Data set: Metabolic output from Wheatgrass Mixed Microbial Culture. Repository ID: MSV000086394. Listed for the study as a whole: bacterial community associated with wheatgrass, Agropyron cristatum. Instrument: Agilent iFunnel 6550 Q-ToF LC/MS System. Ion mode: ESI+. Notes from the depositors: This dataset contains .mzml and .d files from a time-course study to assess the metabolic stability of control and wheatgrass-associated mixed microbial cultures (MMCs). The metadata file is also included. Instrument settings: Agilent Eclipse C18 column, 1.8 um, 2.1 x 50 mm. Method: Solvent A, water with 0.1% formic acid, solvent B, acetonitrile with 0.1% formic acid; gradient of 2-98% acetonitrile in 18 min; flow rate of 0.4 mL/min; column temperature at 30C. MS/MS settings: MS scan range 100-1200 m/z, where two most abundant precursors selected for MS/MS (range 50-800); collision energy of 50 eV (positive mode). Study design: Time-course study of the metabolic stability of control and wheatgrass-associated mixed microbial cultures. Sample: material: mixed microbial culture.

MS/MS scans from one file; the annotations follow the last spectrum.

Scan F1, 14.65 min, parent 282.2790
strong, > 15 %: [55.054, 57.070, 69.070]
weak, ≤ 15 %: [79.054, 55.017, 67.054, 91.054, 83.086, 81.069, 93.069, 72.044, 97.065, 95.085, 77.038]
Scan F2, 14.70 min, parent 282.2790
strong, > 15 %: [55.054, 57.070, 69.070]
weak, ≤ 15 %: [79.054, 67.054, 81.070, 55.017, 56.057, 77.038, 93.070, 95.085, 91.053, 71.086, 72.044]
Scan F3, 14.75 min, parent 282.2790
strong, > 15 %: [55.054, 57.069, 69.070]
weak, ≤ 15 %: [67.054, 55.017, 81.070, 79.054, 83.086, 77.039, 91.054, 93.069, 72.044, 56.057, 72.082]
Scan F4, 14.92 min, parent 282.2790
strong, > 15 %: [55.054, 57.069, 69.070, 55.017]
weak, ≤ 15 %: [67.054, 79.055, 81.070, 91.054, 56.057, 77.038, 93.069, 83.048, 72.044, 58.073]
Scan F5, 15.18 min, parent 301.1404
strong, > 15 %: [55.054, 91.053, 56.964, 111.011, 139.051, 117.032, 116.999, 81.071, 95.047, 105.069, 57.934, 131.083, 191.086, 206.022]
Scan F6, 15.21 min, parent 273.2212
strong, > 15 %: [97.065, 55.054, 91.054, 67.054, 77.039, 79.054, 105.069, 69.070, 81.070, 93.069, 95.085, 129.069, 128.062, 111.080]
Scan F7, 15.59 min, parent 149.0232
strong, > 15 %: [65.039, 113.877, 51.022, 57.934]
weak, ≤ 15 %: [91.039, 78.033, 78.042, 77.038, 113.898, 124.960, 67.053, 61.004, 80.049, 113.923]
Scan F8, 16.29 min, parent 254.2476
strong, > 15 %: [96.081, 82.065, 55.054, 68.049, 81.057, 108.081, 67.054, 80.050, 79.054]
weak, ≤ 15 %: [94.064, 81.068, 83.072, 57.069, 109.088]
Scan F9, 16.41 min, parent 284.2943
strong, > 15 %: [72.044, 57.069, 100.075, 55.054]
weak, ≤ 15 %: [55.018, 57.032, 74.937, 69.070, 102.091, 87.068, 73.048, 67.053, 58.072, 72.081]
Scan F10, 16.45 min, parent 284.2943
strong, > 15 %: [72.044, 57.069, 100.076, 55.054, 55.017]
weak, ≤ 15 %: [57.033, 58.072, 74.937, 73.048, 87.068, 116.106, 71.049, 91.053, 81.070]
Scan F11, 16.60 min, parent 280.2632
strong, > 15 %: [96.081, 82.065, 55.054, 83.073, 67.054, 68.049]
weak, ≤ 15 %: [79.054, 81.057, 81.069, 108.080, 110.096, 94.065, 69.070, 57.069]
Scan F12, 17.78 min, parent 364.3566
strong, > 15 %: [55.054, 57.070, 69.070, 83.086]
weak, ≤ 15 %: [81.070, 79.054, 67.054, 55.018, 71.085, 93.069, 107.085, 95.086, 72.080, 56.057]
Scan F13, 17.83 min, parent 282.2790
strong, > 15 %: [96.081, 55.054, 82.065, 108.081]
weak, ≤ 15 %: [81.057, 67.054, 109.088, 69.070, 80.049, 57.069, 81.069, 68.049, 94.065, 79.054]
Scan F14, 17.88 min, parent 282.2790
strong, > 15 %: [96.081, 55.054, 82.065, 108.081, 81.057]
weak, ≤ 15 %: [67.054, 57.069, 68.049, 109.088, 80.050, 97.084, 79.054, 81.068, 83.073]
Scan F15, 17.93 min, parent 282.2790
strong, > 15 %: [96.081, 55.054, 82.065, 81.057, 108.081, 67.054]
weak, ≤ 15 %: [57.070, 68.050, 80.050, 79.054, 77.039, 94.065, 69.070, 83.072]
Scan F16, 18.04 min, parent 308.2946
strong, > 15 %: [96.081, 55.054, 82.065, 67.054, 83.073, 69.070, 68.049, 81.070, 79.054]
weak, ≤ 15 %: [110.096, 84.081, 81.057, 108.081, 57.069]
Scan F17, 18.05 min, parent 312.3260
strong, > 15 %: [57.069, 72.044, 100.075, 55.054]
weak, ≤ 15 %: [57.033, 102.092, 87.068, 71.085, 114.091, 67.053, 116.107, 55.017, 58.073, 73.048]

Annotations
F1 (282.2790): Ion formula C18H36NO+; adduct and structure open. Likely class: Fatty Acyls.
Peak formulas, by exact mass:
  55.017 C3H3O+
  55.054 C4H7+
  57.070 C4H9+
  67.054 C5H7+
  69.070 C5H9+
  72.044 C3H6NO+
  77.038 C6H5+
  79.054 C6H7+
  81.069 C6H9+
  83.086 C6H11+
  91.054 C7H7+
  93.069 C7H9+
  95.085 C7H11+
  97.065 C6H9O+
F2 (282.2790): Ion formula C18H36NO+; adduct and structure open. Likely class: Fatty Acyls.
Peak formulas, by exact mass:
  55.017 C3H3O+
  55.054 C4H7+
  57.070 C4H9+
  67.054 C5H7+
  69.070 C5H9+
  77.038 C6H5+
  79.054 C6H7+
  81.070 C6H9+
  93.070 C7H9+
F3 (282.2790): Ion formula C18H36NO+; adduct and structure open. Likely class: Fatty Acyls.
Peak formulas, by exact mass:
  55.017 C3H3O+
  55.054 C4H7+
  57.069 C4H9+
  67.054 C5H7+
  69.070 C5H9+
  77.039 C6H5+
  79.054 C6H7+
  81.070 C6H9+
  83.086 C6H11+
  91.054 C7H7+
  93.069 C7H9+
F4 (282.2790): Ion formula C18H36NO+; adduct and structure open. Likely class: Fatty Acyls.
Peak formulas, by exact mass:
  55.017 C3H3O+
  55.054 C4H7+
  57.069 C4H9+
  67.054 C5H7+
  69.070 C5H9+
  72.044 C3H6NO+
  77.038 C6H5+
  79.055 C6H7+
  81.070 C6H9+
  83.048 C5H7O+
  91.054 C7H7+
  93.069 C7H9+
F5 (301.1404): Ion formula C16H22NaO4+; adduct and structure open.
Peak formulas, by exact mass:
  55.054 C4H7+
  95.047 C4H8NaO+
  105.069 C8H9+
  117.032 C8H5O+
F6 (273.2212): Ion C19H29O+, likely [M+H]+ of C19H28O; structure open.
Peak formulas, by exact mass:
  55.054 C4H7+
  67.054 C5H7+
  69.070 C5H9+
  77.039 C6H5+
  79.054 C6H7+
  81.070 C6H9+
  91.054 C7H7+
  93.069 C7H9+
  95.085 C7H11+
  97.065 C6H9O+
  105.069 C8H9+
  111.080 C7H11O+
  128.062 C10H8+•
  129.069 C10H9+
F7 (149.0232): Ion formula C8H5O3+; adduct and structure open.
Peak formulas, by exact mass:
  51.022 C4H3+ loss of C4H2O3
  65.039 C5H5+ loss of C3O3
  77.038 C6H5+ loss of C2O3
F8 (254.2476): Ion C16H32NO+, likely [M+H]+ of C16H31NO; structure open.
Peak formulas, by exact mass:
  55.054 C4H7+
  57.069 C4H9+
  67.054 C5H7+
  68.049 C4H6N+
  79.054 C6H7+
  80.050 C5H6N+
  82.065 C5H8N+
  94.064 C6H8N+
  96.081 C6H10N+
  108.081 C7H10N+
F9 (284.2943): Ion C18H38NO+, likely [M+H]+ of C18H37NO; structure open. Likely class: Fatty Acyls.
Peak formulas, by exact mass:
  55.018 C3H3O+
  55.054 C4H7+
  57.032 C3H5O+
  57.069 C4H9+
  67.053 C5H7+
  69.070 C5H9+
  72.044 C3H6NO+
  72.081 C4H10N+
  100.075 C5H10NO+
  102.091 C5H12NO+
F10 (284.2943): Ion C18H38NO+, likely [M+H]+ of C18H37NO; structure open. Likely class: Fatty Acyls.
Peak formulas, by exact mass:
  55.017 C3H3O+
  55.054 C4H7+
  57.033 C3H5O+
  57.069 C4H9+
  71.049 C4H7O+
  72.044 C3H6NO+
  81.070 C6H9+
  100.076 C5H10NO+
  116.106 C6H14NO+
F11 (280.2632): Ion formula C18H34NO+; adduct and structure open.
Peak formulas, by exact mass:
  55.054 C4H7+
  57.069 C4H9+
  67.054 C5H7+
  68.049 C4H6N+
  69.070 C5H9+
  79.054 C6H7+
  81.069 C6H9+
  82.065 C5H8N+
  94.065 C6H8N+
  96.081 C6H10N+
  108.080 C7H10N+
  110.096 C7H12N+
F12 (364.3566): Ion formula C24H46NO+; adduct and structure open.
Peak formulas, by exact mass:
  55.018 C3H3O+
  55.054 C4H7+
  57.070 C4H9+
  67.054 C5H7+
  69.070 C5H9+
  71.085 C5H11+
  79.054 C6H7+
  81.070 C6H9+
  83.086 C6H11+
  93.069 C7H9+
  107.085 C8H11+
F13 (282.2790): Ion C18H36NO+, likely [M+H]+ of C18H35NO; structure open.
Peak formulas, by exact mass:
  55.054 C4H7+
  57.069 C4H9+
  67.054 C5H7+
  68.049 C4H6N+
  69.070 C5H9+
  79.054 C6H7+
  80.049 C5H6N+
  82.065 C5H8N+
  94.065 C6H8N+
  96.081 C6H10N+
  108.081 C7H10N+
F14 (282.2790): Ion C18H36NO+, likely [M+H]+ of C18H35NO; structure open.
Peak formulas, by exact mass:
  55.054 C4H7+
  57.069 C4H9+
  67.054 C5H7+
  68.049 C4H6N+
  79.054 C6H7+
  80.050 C5H6N+
  82.065 C5H8N+
  96.081 C6H10N+
  108.081 C7H10N+
F15 (282.2790): Ion C18H36NO+, likely [M+H]+ of C18H35NO; structure open.
Peak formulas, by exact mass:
  55.054 C4H7+
  57.070 C4H9+
  67.054 C5H7+
  68.050 C4H6N+
  69.070 C5H9+
  77.039 C6H5+
  79.054 C6H7+
  80.050 C5H6N+
  82.065 C5H8N+
  94.065 C6H8N+
  96.081 C6H10N+
  108.081 C7H10N+
F16 (308.2946): Ion formula C20H38NO+; adduct and structure open.
Peak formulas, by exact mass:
  55.054 C4H7+
  57.069 C4H9+
  67.054 C5H7+
  68.049 C4H6N+
  69.070 C5H9+
  79.054 C6H7+
  81.070 C6H9+
  82.065 C5H8N+
  84.081 C5H10N+
  96.081 C6H10N+
  108.081 C7H10N+
  110.096 C7H12N+
F17 (312.3260): Ion C20H42NO+, likely [M+H]+ of C20H41NO; structure open. Likely class: Fatty Acyls.
Peak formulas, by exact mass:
  55.054 C4H7+
  57.033 C3H5O+
  57.069 C4H9+
  67.053 C5H7+
  71.085 C5H11+
  72.044 C3H6NO+
  100.075 C5H10NO+
  102.092 C5H12NO+
  114.091 C6H12NO+
  116.107 C6H14NO+
Structure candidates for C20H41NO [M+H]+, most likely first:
  N,N-dimethyloctadecanamide, CCCCCCCCCCCCCCCCCC(=O)N(C)C (0.43)
  other (0.57)
